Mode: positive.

{"title": 1, "charge": "1+", "pepmass": 753.6023, "peak_list": [[359.296, 100, "C24H39O2+"], [360.299, 29], [341.285, 16, "C24H37O+"], [149.133, 10, "C11H17+"], [323.275, 10, "C24H35+"], [195.139, 9, "C12H19O2+"], [163.149, 8, "C12H19+"], [249.186, 7, "C16H25O2+"], [263.202, 7, "C17H27O2+"], [135.118, 6, "C10H15+"], [177.165, 6, "C13H21+"], [209.155, 6, "C13H21O2+"], [342.288, 4], [245.228, 4, "C18H29+"], [223.170, 4], [181.124, 4], [361.303, 4], [277.218, 3]]}
Assignment: Composition C48H81O6+; not identified further. Likely class: Steroids and steroid derivatives. Estimated probability 1.00. Elutes at 448 s.

{"title": 2, "charge": "1+", "pepmass": 341.2849, "peak_list": [[323.275, 100, "C24H35+ (H2O lost)"], [341.286, 65, "C24H37O+ precursor"], [213.165, 58, "C16H21+ (C8H16O lost)"], [227.180, 45, "C17H23+ (C7H14O lost)"], [133.102, 43, "C10H13+"], [159.118, 42, "C12H15+ (C12H22O lost)"], [187.149, 42, "C14H19+ (C10H18O lost)"], [135.116, 42], [147.117, 36], [161.133, 36, "C12H17+ (C12H20O lost)"], [105.070, 32, "C8H9+"], [173.133, 29, "C13H17+ (C11H20O lost)"], [149.130, 29], [199.148, 27], [227.085, 27], [241.198, 25], [324.277, 24], [215.180, 24, "C16H23+ (C8H14O lost)"]]}
Assignment: Composition C24H37O+; not identified further. Likely class: Steroids and steroid derivatives. Estimated probability 1.00. May be an in-source fragment of scan 1. Elutes at 449 s.

{"title": 3, "charge": "1+", "pepmass": 289.2537, "peak_list": [[149.133, 100, "C11H17+ (C9H16O lost)"], [121.102, 89, "C9H13+ (C11H20O lost)"], [107.086, 84, "C8H11+ (C12H22O lost)"], [135.117, 68, "C10H15+ (C10H18O lost)"], [109.102, 68, "C8H13+ (C12H20O lost)"], [95.087, 67, "C7H11+ (C13H22O lost)"], [147.117, 57, "C11H15+ (C9H18O lost)"], [133.102, 53, "C10H13+ (C10H20O lost)"], [161.133, 52, "C12H17+ (C8H16O lost)"], [119.086, 46, "C9H11+ (C11H22O lost)"], [175.147, 45], [215.180, 43, "C16H23+ (C4H10O lost)"], [93.071, 43, "C7H9+ (C13H24O lost)"], [123.118, 42, "C9H15+ (C11H18O lost)"], [163.150, 41, "C12H19+ (C8H14O lost)"], [105.071, 39, "C8H9+ (C12H24O lost)"], [289.252, 36, "C20H33O+ precursor"], [81.071, 36, "C6H9+"]]}
Assignment: Likely formula C20H32O ([M+H]+, ion C20H33O+). Estimated probability 0.81. Elutes at 432 s.

{"title": 4, "charge": "1+", "pepmass": 399.3260, "peak_list": [[149.133, 100, "C11H17+"], [135.118, 94, "C10H15+"], [107.087, 56, "C8H11+"], [323.275, 56, "C24H35+ (C3H8O2 lost)"], [147.118, 54, "C11H15+"], [163.150, 52, "C12H19+"], [133.103, 45, "C10H13+"], [359.297, 44, "C24H39O2+ (C3H4 lost)"], [189.166, 42], [161.133, 36, "C12H17+"], [109.102, 35, "C8H13+"], [121.101, 34, "C9H13+"], [95.088, 32], [187.148, 30], [215.180, 30, "C16H23+ (C11H20O2 lost)"], [213.163, 30], [81.071, 29, "C6H9+"], [229.195, 29, "C17H25+ (C10H18O2 lost)"]]}
Assignment: Composition C27H43O2+; not identified further. Likely class: Steroids and steroid derivatives. Estimated probability 1.00. Elutes at 446 s.

{"title": 5, "charge": "1+", "pepmass": 522.3558, "peak_list": [[184.074, 100, "C5H15NO4P+"], [522.355, 27, "C26H53NO7P+ precursor"], [104.108, 20, "C5H14NO+"], [185.077, 6], [504.345, 5, "C26H51NO6P+ (H2O lost)"], [125.000, 5, "C2H6O4P+"], [339.289, 4], [86.097, 3]]}
Assignment: lysophosphatidylcholine; LPC 18:1; C26H52NO7P; [M+H]+. Elutes at 432 s.

{"title": 6, "charge": "1+", "pepmass": 468.3094, "peak_list": [[155.011, 100, "C3H8O5P+"], [327.290, 57, "C20H39O3+ (C2H8NO4P lost)"], [203.180, 43, "C15H23+"], [98.985, 31, "H4O4P+"], [189.164, 26, "C14H21+"], [328.294, 24], [409.350, 23], [177.163, 17], [205.159, 14, "C14H21O+"], [173.020, 12], [121.102, 11, "C9H13+"], [296.295, 11, "C19H38NO+ (C3H9O6P lost)"], [133.104, 9], [135.118, 9, "C10H15+"], [229.046, 9], [207.174, 8], [147.116, 8], [161.134, 7, "C12H17+"]]}
Assignment: LPE 17:0, C22H46NO7P, [M+H]+; lysophosphatidylethanolamine by its class-specific fragments. Elutes at 434 s.

{"title": 7, "charge": "1+", "pepmass": 383.3330, "peak_list": [[365.321, 100, "C27H41+ (H2O lost)"], [227.180, 22, "C17H23+ (C10H20O lost)"], [239.180, 22, "C18H23+ (C9H20O lost)"], [366.327, 22], [254.204, 21, "C19H26+•"], [199.149, 18, "C15H19+ (C12H24O lost)"], [213.164, 16, "C16H21+ (C11H22O lost)"], [145.101, 14, "C11H13+"], [255.208, 14], [159.117, 14], [253.195, 13], [201.166, 10, "C15H21+ (C12H22O lost)"], [283.244, 10, "C21H31+ (C6H12O lost)"], [147.118, 10, "C11H15+"], [215.183, 9], [135.116, 8], [133.102, 7, "C10H13+"], [161.132, 7]]}
Assignment: Likely formula C27H46O3 ([M+H-2H2O]+, ion C27H43O+). Likely class: Steroids and steroid derivatives. Estimated probability 0.90. Elutes at 399 s.

{"title": 8, "charge": "1+", "pepmass": 433.3329, "peak_list": [[133.066, 100, "C9H9O+"], [397.314, 20, "C27H41O2+ (2 H2O lost)"], [323.276, 16, "C24H35+ (C3H10O4 lost)"], [135.117, 14, "C10H15+"], [159.119, 13], [416.317, 13], [147.120, 13], [121.101, 12, "C9H13+"], [105.072, 12], [161.134, 12, "C12H17+"], [149.134, 10, "C11H17+"], [109.103, 10], [113.059, 9], [177.128, 9, "C12H17O+"], [431.279, 9], [255.214, 9, "C19H27+ (C8H18O4 lost)"], [341.284, 8, "C24H37O+ (C3H8O3 lost)"], [135.083, 8]]}
Assignment: Composition C27H45O4+; not identified further. Likely class: Steroids and steroid derivatives. Estimated probability 0.97. Elutes at 400 s.

{"title": 9, "charge": "1+", "pepmass": 524.3717, "peak_list": [[184.075, 100, "C5H15NO4P+"], [524.373, 26, "C26H55NO7P+ precursor"], [104.108, 20, "C5H14NO+"], [506.363, 6, "C26H53NO6P+ (H2O lost)"], [185.078, 5], [341.305, 5], [125.001, 5, "C2H6O4P+"], [86.097, 5, "C5H12N+"], [258.109, 4]]}
Assignment: Fragments are those of a lysophosphatidylcholine. Mass fits LPC 18:0, C26H54NO7P, as [M+H]+. Elutes at 460 s.

{"title": 10, "charge": "1+", "pepmass": 433.3319, "peak_list": [[255.212, 100, "C19H27+ (C8H18O4 lost)"], [273.222, 90, "C19H29O+ (C8H16O3 lost)"], [256.215, 23], [415.321, 22, "C27H43O3+ (H2O lost)"], [274.227, 20], [147.117, 16, "C11H15+"], [161.134, 14, "C12H17+"], [433.333, 8, "C27H45O4+ precursor"], [357.281, 8, "C24H37O2+ (C3H8O2 lost)"], [416.326, 7], [173.135, 7], [159.117, 7, "C12H15+"], [253.196, 7], [271.207, 7, "C19H27O+ (C8H18O3 lost)"], [145.102, 4, "C11H13+"], [151.075, 4], [135.119, 4], [397.311, 4]]}
Assignment: Composition C27H45O4+; not identified further. Estimated probability 1.00. Elutes at 455 s.

{"title": 11, "charge": "1+", "pepmass": 485.2885, "peak_list": [[313.275, 100, "C19H37O3+ (C3H9O6P lost)"], [314.278, 24], [155.011, 11, "C3H8O5P+"], [98.985, 5], [173.021, 5, "C3H10O6P+"], [239.237, 4]]}
Assignment: C22H45O9P, seen as [M+H]+: LPG 16:0. Belongs to lysophosphatidylglycerol. Elutes at 427 s.

{"title": 12, "charge": "1+", "pepmass": 438.2988, "peak_list": [[266.285, 100, "C18H36N+ (C3H9O6P lost)"], [267.286, 22], [284.296, 19, "C18H38NO+ (C3H7O5P lost)"], [438.298, 10, "C21H45NO6P+ precursor"], [155.010, 7], [420.296, 6], [107.085, 5], [327.188, 5], [364.254, 5], [145.103, 4, "C11H13+"], [135.118, 4, "C10H15+"], [165.088, 4], [109.102, 4, "C8H13+"], [84.082, 3], [435.365, 3], [123.115, 3], [365.265, 3], [189.161, 3]]}
Assignment: Likely formula C21H44NO6P ([M+H]+, ion C21H45NO6P+). Likely class: Glycerophospholipids. Estimated probability 0.95. Elutes at 430 s.

{"title": 13, "charge": "1+", "pepmass": 359.2953, "peak_list": [[135.117, 100, "C10H15+"], [149.134, 81, "C11H17+"], [121.102, 58, "C9H13+"], [359.296, 48, "C24H39O2+ precursor"], [109.102, 46, "C8H13+"], [107.087, 41, "C8H11+"], [95.086, 40, "C7H11+"], [163.149, 38, "C12H19+ (C12H20O2 lost)"], [147.117, 25], [133.102, 24, "C10H13+"], [195.139, 23, "C12H19O2+ (C12H20 lost)"], [177.164, 22, "C13H21+ (C11H18O2 lost)"], [81.072, 21], [93.071, 20], [189.165, 20, "C14H21+ (C10H18O2 lost)"], [249.184, 18], [151.113, 18, "C10H15O+"], [177.129, 17, "C12H17O+ (C12H22O lost)"]]}
Assignment: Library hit: Lithocholic acid; C24H40O3; [M+H-H2O]+; CC(CCC(=O)O)C1CCC2C3CCC4CC(O)CCC4(C)C3CCC12C. Elutes at 440 s.

{"title": 14, "charge": "1+", "pepmass": 520.3406, "peak_list": [[184.074, 100, "C5H15NO4P+"], [520.340, 20, "C26H51NO7P+ precursor"], [104.108, 19, "C5H14NO+"], [125.001, 7, "C2H6O4P+"], [185.076, 5], [502.331, 5, "C26H49NO6P+ (H2O lost)"], [517.385, 3], [258.112, 3], [86.096, 3]]}
Assignment: Fragments are those of a lysophosphatidylcholine. Mass fits LPC 18:2, C26H50NO7P, as [M+H]+. Elutes at 411 s.

{"title": 15, "charge": "1+", "pepmass": 480.3090, "peak_list": [[339.291, 100, "C21H39O3+ (C2H8NO4P lost)"], [340.293, 33], [165.091, 25], [308.295, 22, "C20H38NO+ (C3H9O6P lost)"], [155.012, 6, "C3H8O5P+"], [95.087, 5, "C7H11+"], [265.250, 5], [135.117, 5, "C10H15+"], [173.020, 4], [477.322, 4], [341.301, 4], [109.103, 3], [81.070, 3], [309.300, 3]]}
Assignment: Fragments are those of a lysophosphatidylethanolamine. Mass fits LPE 18:1, C23H46NO7P, as [M+H]+. Elutes at 430 s.

{"title": 16, "charge": "1+", "pepmass": 454.2939, "peak_list": [[313.275, 100, "C19H37O3+ (C2H8NO4P lost)"], [314.279, 23], [282.280, 18, "C18H36NO+ (C3H9O6P lost)"], [155.011, 5, "C3H8O5P+"], [283.284, 3]]}
Assignment: Lipid: LPE 16:0 (C21H44NO7P, [M+H]+). Elutes at 420 s.

{"title": 17, "charge": "1+", "pepmass": 281.2487, "peak_list": [[95.087, 100, "C7H11+ (C11H22O2 lost)"], [133.102, 79, "C10H13+ (C8H20O2 lost)"], [109.102, 64, "C8H13+ (C10H20O2 lost)"], [147.118, 63, "C11H15+ (C7H18O2 lost)"], [105.071, 59, "C8H9+ (C10H24O2 lost)"], [81.071, 58, "C6H9+"], [119.086, 56, "C9H11+ (C9H22O2 lost)"], [97.102, 51, "C7H13+ (C11H20O2 lost)"], [121.102, 48, "C9H13+ (C9H20O2 lost)"], [83.086, 46, "C6H11+ (C12H22O2 lost)"], [135.116, 43], [107.086, 40, "C8H11+ (C10H22O2 lost)"], [161.133, 37], [123.117, 37, "C9H15+ (C9H18O2 lost)"], [93.070, 33, "C7H9+ (C11H24O2 lost)"], [91.055, 30, "C7H7+ (C11H26O2 lost)"], [245.228, 28, "C18H29+ (2 H2O lost)"], [175.150, 27]]}
Assignment: Composition C18H33O2+; not identified further. Likely class: Fatty Acyls. Estimated probability 1.00. Elutes at 438 s.

{"title": 18, "charge": "1+", "pepmass": 431.3164, "peak_list": [[395.296, 100, "C27H39O2+ (2 H2O lost)"], [413.305, 35], [145.102, 34, "C11H13+"], [287.202, 32, "C19H27O2+ (C8H16O2 lost)"], [269.193, 30, "C19H25O+ (C8H18O3 lost)"], [377.283, 29], [225.165, 26, "C17H21+"], [143.087, 26, "C11H11+"], [251.181, 25], [396.300, 24], [159.118, 23, "C12H15+"], [157.103, 19, "C12H13+"], [169.101, 18], [235.168, 18], [197.133, 17, "C15H17+"], [147.118, 16, "C11H15+"], [109.102, 14, "C8H13+"], [171.116, 14]]}
Assignment: Composition C27H43O4+; not identified further. Likely class: Steroids and steroid derivatives. Estimated probability 1.00. Elutes at 376 s.

{"title": 19, "charge": "1+", "pepmass": 297.2438, "peak_list": [[147.118, 100, "C11H15+ (C7H18O3 lost)"], [95.087, 37, "C7H11+"], [105.071, 23, "C8H9+ (C10H24O3 lost)"], [121.102, 22, "C9H13+ (C9H20O3 lost)"], [99.082, 21, "C6H11O+ (C12H22O2 lost)"], [119.087, 21, "C9H11+ (C9H22O3 lost)"], [93.071, 20, "C7H9+"], [153.127, 19], [81.071, 18, "C6H9+"], [107.086, 16, "C8H11+ (C10H22O3 lost)"], [135.115, 16], [109.101, 16, "C8H13+ (C10H20O3 lost)"], [145.103, 15, "C11H13+ (C7H20O3 lost)"], [163.150, 15, "C12H19+ (C6H14O3 lost)"], [181.161, 14, "C12H21O+ (C6H12O2 lost)"], [131.087, 14], [79.055, 12, "C6H7+"], [149.134, 12, "C11H17+ (C7H16O3 lost)"]]}
Assignment: Likely formula C18H32O3 ([M+H]+, ion C18H33O3+). Estimated probability 0.80. Elutes at 453 s.

{"title": 20, "charge": "1+", "pepmass": 496.3409, "peak_list": [[184.074, 100, "C5H15NO4P+"], [104.108, 21, "C5H14NO+"], [496.340, 19, "C24H51NO7P+ precursor"], [125.001, 7, "C2H6O4P+"], [185.078, 6], [313.274, 5, "C19H37O3+ (C5H14NO4P lost)"], [478.331, 4, "C24H49NO6P+ (H2O lost)"], [86.098, 4], [258.113, 3]]}
Assignment: Lipid: LPC 16:0 (C24H50NO7P, [M+H]+). Elutes at 422 s.

{"title": 21, "charge": "1+", "pepmass": 312.1608, "peak_list": [[169.065, 100, "C12H9O+ (C7H13NO2 lost)"], [141.071, 72, "C11H9+ (C8H13NO3 lost)"], [227.071, 45, "C14H11O3+ (C5H11N lost)"], [199.077, 21, "C13H11O2+ (C6H11NO lost)"], [197.061, 19, "C13H9O2+ (C6H13NO lost)"], [131.050, 15, "C9H7O+ (C10H15NO2 lost)"], [170.068, 15], [228.076, 8], [112.076, 8, "C6H10NO+"], [142.074, 8], [159.045, 6, "C10H7O2+ (C9H15NO lost)"], [161.060, 6, "C10H9O2+ (C9H13NO lost)"], [149.064, 5], [164.110, 4], [103.055, 4], [171.076, 4], [312.158, 3, "C19H22NO3+ precursor"], [138.095, 3]]}
Assignment: Composition C19H22NO3+; not identified further. Estimated probability 1.00. Elutes at 397 s.

{"title": 22, "charge": "1+", "pepmass": 273.2586, "peak_list": [[107.087, 100, "C8H11+ (C12H22 lost)"], [149.132, 91], [121.102, 77, "C9H13+ (C11H20 lost)"], [135.117, 67, "C10H15+ (C10H18 lost)"], [95.087, 67, "C7H11+ (C13H22 lost)"], [109.103, 67], [163.149, 62, "C12H19+ (C8H14 lost)"], [93.071, 46, "C7H9+ (C13H24 lost)"], [123.118, 39, "C9H15+ (C11H18 lost)"], [119.085, 39, "C9H11+ (C11H22 lost)"], [81.072, 37], [273.258, 37, "C20H33+ precursor"], [133.101, 35], [147.119, 32, "C11H15+ (C9H18 lost)"], [177.163, 32], [105.071, 26, "C8H9+ (C12H24 lost)"], [175.148, 25], [161.133, 24, "C12H17+ (C8H16 lost)"]]}
Assignment: Composition C20H33+; not identified further. Estimated probability 1.00. Elutes at 444 s.

{"title": 23, "charge": "1+", "pepmass": 457.3324, "peak_list": [[457.333, 100, "C29H45O4+ precursor"], [313.275, 25, "C19H37O3+ (C10H8O lost)"], [175.150, 19, "C13H19+"], [189.162, 19], [121.101, 18, "C9H13+"], [161.133, 13, "C12H17+"], [317.214, 12, "C20H29O3+ (C9H16O lost)"], [177.165, 12, "C13H21+"], [411.327, 11, "C28H43O2+ (CH2O2 lost)"], [314.278, 11], [107.086, 10, "C8H11+"], [149.097, 9, "C10H13O+"], [95.087, 9, "C7H11+"], [217.159, 9, "C15H21O+"], [393.320, 9, "C28H41O+ (CH2O2 + H2O lost)"], [133.103, 8], [221.155, 8, "C14H21O2+"], [119.085, 8, "C9H11+"]]}
Assignment: Likely formula C29H44O4 ([M+H]+, ion C29H45O4+). Estimated probability 0.94. Elutes at 427 s.
Chance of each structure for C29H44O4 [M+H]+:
  CC1C(O)CCC2(C)C1CCC1(C)C2C(=O)C=C2C3CC(C)(C(=O)O)CCC3(C)CCC21C 0.30
  CC12CCC(C(=O)O)CC1C1=CC(=O)C3C4(C)CCC(O)C(C)(C)C4CCC3(C)C1(C)CC2 0.19
  CC1(C(=O)O)CCC2(C)CCC3C(=CC(=O)C4C3(C)CCC3C(C)(C)C(O)CCC34C)C2C1 0.08
  CC1(C(=O)O)CCC2(C)CCC3(C)C(=CC(=O)C4C3CCC3C(C)(C)C(O)CCC43C)C2C1 0.04
  something else 0.39

{"title": 24, "charge": "1+", "pepmass": 332.3317, "peak_list": [[240.269, 100, "C16H34N+ (C7H8 lost)"], [332.332, 87, "C23H42N+ precursor"], [91.055, 49, "C7H7+"], [149.062, 30], [241.274, 15], [92.058, 7], [105.032, 5], [95.088, 5]]}
Assignment: Composition C23H42N+; not identified further. Estimated probability 1.00. Elutes at 458 s.

{"title": 25, "charge": "1+", "pepmass": 415.3218, "peak_list": [[415.322, 100, "C27H43O3+ precursor"], [215.180, 83, "C16H23+"], [397.312, 37, "C27H41O2+ (H2O lost)"], [147.118, 27, "C11H15+"], [161.133, 25, "C12H17+"], [289.218, 23, "C19H29O2+ (C8H14O lost)"], [145.102, 21, "C11H13+"], [119.086, 19, "C9H11+"], [107.087, 18, "C8H11+"], [121.102, 18, "C9H13+"], [159.117, 18, "C12H15+"], [133.101, 14, "C10H13+"], [255.212, 14, "C19H27+ (C8H16O3 lost)"], [271.206, 14], [273.223, 13, "C19H29O+ (C8H14O2 lost)"], [173.134, 12, "C13H17+"], [233.192, 12, "C16H25O+ (C11H18O2 lost)"], [398.314, 12]]}
Assignment: Composition C27H43O3+; not identified further. Estimated probability 1.00. Elutes at 375 s.

{"title": 26, "charge": "1+", "pepmass": 455.3525, "peak_list": [[165.092, 100, "C10H13O2+"], [203.179, 7], [135.117, 6, "C10H15+"], [121.103, 6], [189.165, 6, "C14H21+"], [149.134, 6, "C11H17+"], [201.164, 5, "C15H21+"], [147.118, 5, "C11H15+"], [133.102, 5, "C10H13+"], [163.152, 5], [173.134, 5, "C13H17+"], [166.095, 4], [109.102, 4, "C8H13+"], [107.085, 4], [215.183, 4], [137.098, 4], [303.230, 3], [119.084, 3]]}
Assignment: Composition C30H47O3+; not identified further. Estimated probability 0.99. Elutes at 460 s.

{"title": 27, "charge": "1+", "pepmass": 323.2589, "peak_list": [[121.102, 100, "C9H13+"], [135.118, 94, "C10H15+ (C10H20O3 lost)"], [109.102, 85, "C8H13+"], [95.087, 81], [107.087, 73, "C8H11+"], [99.045, 67, "C5H7O2+"], [163.149, 57, "C12H19+ (C8H16O3 lost)"], [123.118, 54, "C9H15+"], [175.149, 45, "C13H19+ (C7H16O3 lost)"], [161.134, 44, "C12H17+ (C8H18O3 lost)"], [149.132, 42, "C11H17+ (C9H18O3 lost)"], [93.072, 35], [81.072, 35], [137.133, 34, "C10H17+ (C10H18O3 lost)"], [147.117, 30, "C11H15+ (C9H20O3 lost)"], [119.085, 27], [191.181, 23, "C14H23+ (C6H12O3 lost)"], [177.128, 22, "C12H17O+ (C8H18O2 lost)"]]}
Assignment: Composition C20H35O3+; not identified further. Estimated probability 1.00. Elutes at 456 s.

{"title": 28, "charge": "1+", "pepmass": 452.2787, "peak_list": [[311.259, 100, "C19H35O3+ (C2H8NO4P lost)"], [312.262, 22], [280.264, 17, "C18H34NO+ (C3H9O6P lost)"], [135.116, 7], [383.331, 6], [93.072, 5], [121.100, 4], [201.164, 4], [161.132, 4], [149.132, 4], [219.211, 4], [109.103, 4], [147.118, 4], [159.118, 3], [95.085, 3], [175.150, 3], [145.105, 3], [119.087, 3]]}
Assignment: [M+H]+ of LPE 16:1, C21H42NO7P (rule-based lipid annotation). Elutes at 395 s.

{"title": 29, "charge": "1+", "pepmass": 415.3215, "peak_list": [[397.311, 100, "C27H41O2+ (H2O lost)"], [398.315, 28], [145.102, 20, "C11H13+"], [213.164, 17, "C16H21+"], [159.118, 15, "C12H15+"], [227.180, 15, "C17H23+ (C10H20O3 lost)"], [255.211, 12, "C19H27+ (C8H16O3 lost)"], [147.118, 12, "C11H15+"], [254.203, 11, "C19H26+•"], [241.196, 9, "C18H25+ (C9H18O3 lost)"], [199.150, 9, "C15H19+"], [289.216, 8, "C19H29O2+ (C8H14O lost)"], [173.133, 8, "C13H17+"], [133.101, 8], [161.133, 7, "C12H17+"], [119.087, 7, "C9H11+"], [171.118, 6, "C13H15+"], [239.182, 6, "C18H23+ (C9H20O3 lost)"]]}
Assignment: [M+H-2H2O]+ of trihydroxycholestanoic acid (C27H46O5); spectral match. CC12C(O)CC3C(C(O)CC4CC(O)CCC43C)C1CCC2C(C)CCCC(C)C(=O)O. Elutes at 397 s.

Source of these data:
Source given for the study: food metagenome
Instrument: maXis
Preparation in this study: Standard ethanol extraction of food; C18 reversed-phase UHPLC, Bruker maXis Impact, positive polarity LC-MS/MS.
Material: food
Extract: ethanol
Method: C18 RP-UHPLC, positive polarity, maXis Impact
Title: GFOP - Food - Plate9 complex
Repository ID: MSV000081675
